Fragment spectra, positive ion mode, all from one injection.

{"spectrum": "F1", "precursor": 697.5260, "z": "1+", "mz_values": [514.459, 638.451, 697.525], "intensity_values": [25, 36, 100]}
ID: Lipid SM 32:1;O2 (C37H75N2O6P, [M+Na]+); chains and positions are not fixed. Retention time: 5.1 min.
Assigned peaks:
- 638.451: C34H66NNaO6P+
- 697.525: C37H75N2NaO6P+ precursor

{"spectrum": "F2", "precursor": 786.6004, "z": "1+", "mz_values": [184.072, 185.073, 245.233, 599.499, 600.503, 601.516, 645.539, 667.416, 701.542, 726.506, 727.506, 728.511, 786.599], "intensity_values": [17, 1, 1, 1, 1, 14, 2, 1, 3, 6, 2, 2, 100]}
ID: Lipid: PC 36:2 (C44H84NO8P, [M+H]+). Retention time: 5.4 min.
Assigned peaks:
- 184.072: C5H15NO4P+
- 601.516: C39H69O4+
- 645.539: C41H73O5+
- 701.542: C40H78O7P+
- 786.599: C44H85NO8P+ precursor

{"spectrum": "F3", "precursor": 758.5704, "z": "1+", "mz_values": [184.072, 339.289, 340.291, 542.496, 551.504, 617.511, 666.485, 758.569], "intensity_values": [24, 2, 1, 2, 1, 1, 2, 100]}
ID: Lipid: PC 34:2 (C42H80NO8P, [M+H]+). Retention time: 5.7 min.
Assigned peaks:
- 184.072: C5H15NO4P+
- 339.289: C21H39O3+
- 551.504: C35H67O4+
- 617.511: C39H69O5+
- 758.569: C42H81NO8P+ precursor

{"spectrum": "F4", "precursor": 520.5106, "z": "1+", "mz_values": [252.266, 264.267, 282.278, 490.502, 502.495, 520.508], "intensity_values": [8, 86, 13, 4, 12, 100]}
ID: Lipid: Cer 18:1;O2/16:0 (C34H67NO3, [M+H-H2O]+). Retention time: 5.9 min.
Assigned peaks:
- 264.267: C18H34N+
- 282.278: C18H36NO+
- 502.495: C34H64NO+
- 520.508: C34H66NO2+ precursor

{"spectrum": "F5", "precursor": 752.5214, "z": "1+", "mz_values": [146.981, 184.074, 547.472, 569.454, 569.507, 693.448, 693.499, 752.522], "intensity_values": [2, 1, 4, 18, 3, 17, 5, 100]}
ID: C40H76NNaO8P+; most likely C40H76NO8P as [M+Na]+. No structure assigned. Class: Glycerophospholipids. Retention time: 6.0 min.
Assigned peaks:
- 146.981: C2H5NaO4P+
- 693.448: C37H67NaO8P+
- 752.522: C40H76NNaO8P+ precursor

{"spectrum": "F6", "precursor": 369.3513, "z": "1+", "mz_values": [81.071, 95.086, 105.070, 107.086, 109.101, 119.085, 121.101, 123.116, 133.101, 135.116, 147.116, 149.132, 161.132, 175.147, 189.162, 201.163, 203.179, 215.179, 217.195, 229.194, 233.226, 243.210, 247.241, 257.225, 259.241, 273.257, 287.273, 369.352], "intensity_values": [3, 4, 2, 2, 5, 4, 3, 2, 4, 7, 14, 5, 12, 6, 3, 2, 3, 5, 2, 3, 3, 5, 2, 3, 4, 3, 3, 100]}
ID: The ion is C27H45+. Class: Steroids and steroid derivatives. Retention time: 6.1 min.
Assigned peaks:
- 95.086: C7H11+
- 105.070: C8H9+
- 107.086: C8H11+
- 109.101: C8H13+
- 119.085: C9H11+
- 121.101: C9H13+
- 123.116: C9H15+
- 133.101: C10H13+
- 135.116: C10H15+
- 147.116: C11H15+
- 149.132: C11H17+
- 161.132: C12H17+
- 175.147: C13H19+
- 189.162: C14H21+
- 201.163: C15H21+
- 203.179: C15H23+
- 215.179: C16H23+
- 217.195: C16H25+
- 229.194: C17H25+
- 233.226: C17H29+
- 243.210: C18H27+
- 247.241: C18H31+
- 257.225: C19H29+
- 259.241: C19H31+
- 273.257: C20H33+
- 287.273: C21H35+
- 369.352: C27H45+ precursor

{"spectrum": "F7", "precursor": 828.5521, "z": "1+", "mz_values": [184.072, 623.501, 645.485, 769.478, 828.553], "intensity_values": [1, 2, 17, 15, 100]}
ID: C46H80NNaO8P+; most likely C46H80NO8P as [M+Na]+. No structure assigned. Class: Glycerophospholipids. Retention time: 6.1 min.
Assigned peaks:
- 769.478: C43H71NaO8P+
- 828.553: C46H80NNaO8P+ precursor

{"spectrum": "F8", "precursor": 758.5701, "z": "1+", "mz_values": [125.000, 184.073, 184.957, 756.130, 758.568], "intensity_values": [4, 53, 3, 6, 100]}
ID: Fragments are those of a phosphatidylcholine. Mass fits PC 34:2, C42H80NO8P, as [M+H]+. Retention time: 6.3 min.
Assigned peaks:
- 125.000: C2H6O4P+
- 184.073: C5H15NO4P+
- 758.568: C42H81NO8P+ precursor

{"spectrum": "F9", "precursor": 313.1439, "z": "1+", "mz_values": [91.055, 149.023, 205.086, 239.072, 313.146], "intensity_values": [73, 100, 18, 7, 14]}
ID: [M+H]+ of C19H20O4: Benzyl butyl phthalate, CCCCOC(=O)c1ccccc1C(=O)OCc1ccccc1, or an isomer much like it. Class: Benzene and substituted derivatives. Retention time: 6.7 min.
Assigned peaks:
- 91.055: C7H7+
- 149.023: C8H5O3+
- 205.086: C12H13O3+
- 313.146: C19H21O4+ precursor
Candidates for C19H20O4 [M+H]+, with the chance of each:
- Benzyl butyl phthalate, CCCCOC(=O)c1ccccc1C(=O)OCc1ccccc1 0.42
- none of these 0.58

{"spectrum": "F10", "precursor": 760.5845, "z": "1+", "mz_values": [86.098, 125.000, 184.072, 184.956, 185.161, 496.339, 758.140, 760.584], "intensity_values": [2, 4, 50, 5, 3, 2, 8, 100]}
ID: Fragments are those of a phosphatidylcholine. Mass fits PC 34:1, C42H82NO8P, as [M+H]+. Retention time: 6.8 min.
Assigned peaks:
- 125.000: C2H6O4P+
- 184.072: C5H15NO4P+
- 496.339: C24H51NO7P+
- 760.584: C42H83NO8P+ precursor

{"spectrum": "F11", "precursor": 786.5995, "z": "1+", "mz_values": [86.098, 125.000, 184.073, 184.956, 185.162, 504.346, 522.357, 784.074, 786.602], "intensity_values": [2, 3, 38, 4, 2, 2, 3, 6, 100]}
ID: Lipid: PC 36:2 (C44H84NO8P, [M+H]+). Retention time: 6.8 min.
Assigned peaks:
- 125.000: C2H6O4P+
- 184.073: C5H15NO4P+
- 504.346: C26H51NO6P+
- 786.602: C44H85NO8P+ precursor

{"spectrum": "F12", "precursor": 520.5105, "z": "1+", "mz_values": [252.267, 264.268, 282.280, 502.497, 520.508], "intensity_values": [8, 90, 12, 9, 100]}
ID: Head-group and chain ions give ceramide: Cer 18:1;O2/16:0, C34H67NO3, [M+H-H2O]+. Retention time: 6.9 min.
Assigned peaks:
- 252.267: C17H34N+
- 264.268: C18H34N+
- 282.280: C18H36NO+
- 502.497: C34H64NO+
- 520.508: C34H66NO2+ precursor

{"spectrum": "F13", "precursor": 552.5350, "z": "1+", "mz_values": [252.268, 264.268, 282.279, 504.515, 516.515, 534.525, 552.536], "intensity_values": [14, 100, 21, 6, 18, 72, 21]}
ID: Lipid: Cer 18:1;O2/17:0 (C35H69NO3, [M+H]+). Double-bond positions are not determined. Retention time: 7.1 min.
Assigned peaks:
- 252.268: C17H34N+
- 264.268: C18H34N+
- 282.279: C18H36NO+
- 504.515: C34H66NO+
- 516.515: C35H66NO+
- 534.525: C35H68NO2+
- 552.536: C35H70NO3+ precursor

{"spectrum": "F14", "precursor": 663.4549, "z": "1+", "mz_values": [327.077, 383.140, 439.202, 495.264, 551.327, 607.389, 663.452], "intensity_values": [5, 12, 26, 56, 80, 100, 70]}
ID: [M+H]+, C42H63O4P, CC(C)(C)c1ccc(OP(=O)(Oc2ccc(C(C)(C)C)cc2C(C)(C)C)Oc2ccc(C(C)(C)C)cc2C(C)(C)C)c(C(C)(C)C)c1, Tris(2,4-di-tert-butylphenyl)phosphate [level 2]. Retention time: 7.6 min.
Assigned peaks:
- 383.140: C22H24O4P+
- 439.202: C26H32O4P+
- 495.264: C30H40O4P+
- 551.327: C34H48O4P+
- 607.389: C38H56O4P+
- 663.452: C42H64O4P+ precursor

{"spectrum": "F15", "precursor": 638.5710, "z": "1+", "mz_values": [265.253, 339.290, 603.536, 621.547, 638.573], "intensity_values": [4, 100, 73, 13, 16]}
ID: Level 3: DG 18:1_18:1 | C39H72O5 | [M+NH4]+. Retention time: 8.0 min.
Assigned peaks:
- 265.253: C18H33O+
- 339.290: C21H39O3+
- 603.536: C39H71O4+
- 638.573: C39H76NO5+ precursor

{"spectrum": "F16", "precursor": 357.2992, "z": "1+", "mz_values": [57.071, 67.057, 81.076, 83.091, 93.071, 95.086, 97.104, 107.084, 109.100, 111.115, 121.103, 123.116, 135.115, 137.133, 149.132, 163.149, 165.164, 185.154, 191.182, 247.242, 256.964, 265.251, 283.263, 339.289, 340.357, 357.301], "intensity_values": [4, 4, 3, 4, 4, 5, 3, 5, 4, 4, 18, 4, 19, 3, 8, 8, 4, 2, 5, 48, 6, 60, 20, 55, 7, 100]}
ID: C21H40O4, seen as [M+H]+: MG 18:1. Retention time: 8.1 min.
Assigned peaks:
- 93.071: C7H9+
- 107.084: C8H11+
- 109.100: C8H13+
- 123.116: C9H15+
- 137.133: C10H17+
- 149.132: C11H17+
- 163.149: C12H19+
- 165.164: C12H21+
- 185.154: C11H21O2+
- 247.242: C18H31+
- 265.251: C18H33O+
- 283.263: C18H35O2+
- 339.289: C21H39O3+
- 357.301: C21H41O4+ precursor

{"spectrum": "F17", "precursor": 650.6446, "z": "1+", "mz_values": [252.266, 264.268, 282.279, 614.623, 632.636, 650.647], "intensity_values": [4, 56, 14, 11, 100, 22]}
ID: ceramide; Cer 18:1;O2/24:0; C42H83NO3; [M+H]+. Retention time: 8.9 min.
Assigned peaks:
- 252.266: C17H34N+
- 264.268: C18H34N+
- 282.279: C18H36NO+
- 614.623: C42H80NO+
- 650.647: C42H84NO3+ precursor

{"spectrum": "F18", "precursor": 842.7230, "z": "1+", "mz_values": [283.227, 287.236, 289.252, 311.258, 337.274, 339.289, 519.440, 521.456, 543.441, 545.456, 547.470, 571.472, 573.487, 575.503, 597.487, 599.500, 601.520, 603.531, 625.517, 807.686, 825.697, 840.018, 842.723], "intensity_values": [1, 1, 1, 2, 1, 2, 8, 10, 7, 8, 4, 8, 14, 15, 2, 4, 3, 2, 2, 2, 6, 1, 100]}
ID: triacylglycerol; TG 50:5; C53H92O6; [M+NH4]+. Retention time: 9.8 min.
Assigned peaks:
- 283.227: C17H31O3+
- 287.236: C20H31O+
- 289.252: C20H33O+
- 311.258: C19H35O3+
- 339.289: C21H39O3+
- 519.440: C33H59O4+
- 521.456: C33H61O4+
- 543.441: C35H59O4+
- 545.456: C35H61O4+
- 547.470: C35H63O4+
- 571.472: C37H63O4+
- 573.487: C37H65O4+
- 575.503: C37H67O4+
- 597.487: C39H65O4+
- 599.500: C39H67O4+
- 601.520: C39H69O4+
- 603.531: C39H71O4+
- 625.517: C41H69O4+
- 807.686: C53H91O5+
- 825.697: C53H93O6+
- 842.723: C53H96NO6+ precursor

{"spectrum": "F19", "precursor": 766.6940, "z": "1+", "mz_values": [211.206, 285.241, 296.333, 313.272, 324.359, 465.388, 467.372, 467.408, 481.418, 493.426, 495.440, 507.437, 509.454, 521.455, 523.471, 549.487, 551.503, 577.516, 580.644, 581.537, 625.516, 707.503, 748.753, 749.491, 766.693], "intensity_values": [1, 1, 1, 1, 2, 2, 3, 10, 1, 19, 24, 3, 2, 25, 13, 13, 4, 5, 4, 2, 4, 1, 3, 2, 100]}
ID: Level 3: TG 44:1 | C47H88O6 | [M+NH4]+. Retention time: 9.9 min.
Assigned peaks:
- 211.206: C14H27O+
- 285.241: C17H33O3+
- 313.272: C19H37O3+
- 324.359: C22H46N+
- 467.372: C28H51O5+
- 467.408: C29H55O4+
- 493.426: C31H57O4+
- 495.440: C31H59O4+
- 507.437: C32H59O4+
- 509.454: C32H61O4+
- 521.455: C33H61O4+
- 523.471: C33H63O4+
- 549.487: C35H65O4+
- 551.503: C35H67O4+
- 577.516: C37H69O4+
- 766.693: C47H92NO6+ precursor

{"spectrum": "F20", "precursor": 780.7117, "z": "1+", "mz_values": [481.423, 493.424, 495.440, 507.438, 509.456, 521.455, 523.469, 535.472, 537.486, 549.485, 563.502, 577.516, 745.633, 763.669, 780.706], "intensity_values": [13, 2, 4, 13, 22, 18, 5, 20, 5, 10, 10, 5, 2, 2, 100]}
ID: triacylglycerol; TG 45:1; C48H90O6; [M+NH4]+. Retention time: 9.9 min.
Assigned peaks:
- 481.423: C30H57O4+
- 493.424: C31H57O4+
- 495.440: C31H59O4+
- 507.438: C32H59O4+
- 509.456: C32H61O4+
- 521.455: C33H61O4+
- 523.469: C33H63O4+
- 535.472: C34H63O4+
- 537.486: C34H65O4+
- 549.485: C35H65O4+
- 563.502: C36H67O4+
- 577.516: C37H69O4+
- 780.706: C48H94NO6+ precursor

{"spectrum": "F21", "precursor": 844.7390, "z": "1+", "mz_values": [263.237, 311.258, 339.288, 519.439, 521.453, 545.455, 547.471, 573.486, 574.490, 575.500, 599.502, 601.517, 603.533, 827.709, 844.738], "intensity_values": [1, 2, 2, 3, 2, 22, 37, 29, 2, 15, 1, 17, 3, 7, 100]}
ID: Lipid: TG 50:4 (C53H94O6, [M+NH4]+). Retention time: 9.9 min.
Assigned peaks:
- 263.237: C18H31O+
- 311.258: C19H35O3+
- 339.288: C21H39O3+
- 519.439: C33H59O4+
- 521.453: C33H61O4+
- 545.455: C35H61O4+
- 547.471: C35H63O4+
- 573.486: C37H65O4+
- 575.500: C37H67O4+
- 599.502: C39H67O4+
- 601.517: C39H69O4+
- 603.533: C39H71O4+
- 827.709: C53H95O6+
- 844.738: C53H98NO6+ precursor

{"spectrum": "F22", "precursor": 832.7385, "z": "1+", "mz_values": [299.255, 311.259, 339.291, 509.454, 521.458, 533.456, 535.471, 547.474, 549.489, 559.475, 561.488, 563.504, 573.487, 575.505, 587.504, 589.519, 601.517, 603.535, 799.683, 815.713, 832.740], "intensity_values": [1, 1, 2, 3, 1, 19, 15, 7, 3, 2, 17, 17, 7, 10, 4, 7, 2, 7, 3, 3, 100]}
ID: triacylglycerol; TG 49:3; C52H94O6; [M+NH4]+. Retention time: 10.1 min.
Assigned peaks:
- 299.255: C18H35O3+
- 509.454: C32H61O4+
- 521.458: C33H61O4+
- 533.456: C34H61O4+
- 535.471: C34H63O4+
- 549.489: C35H65O4+
- 561.488: C36H65O4+
- 563.504: C36H67O4+
- 573.487: C37H65O4+
- 575.505: C37H67O4+
- 587.504: C38H67O4+
- 589.519: C38H69O4+
- 601.517: C39H69O4+
- 603.535: C39H71O4+
- 815.713: C52H95O6+
- 832.740: C52H98NO6+ precursor

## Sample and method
Organism or sample type: Homo sapiens
Medium: delipidated serum DMEM
Treatment: oleic acid
Strain: Huh7 Lok cell line
Material: cells
Method: QTOF positive mode
Time: 24 h
Dose: 200 uM
Genotype: non-target control
Study: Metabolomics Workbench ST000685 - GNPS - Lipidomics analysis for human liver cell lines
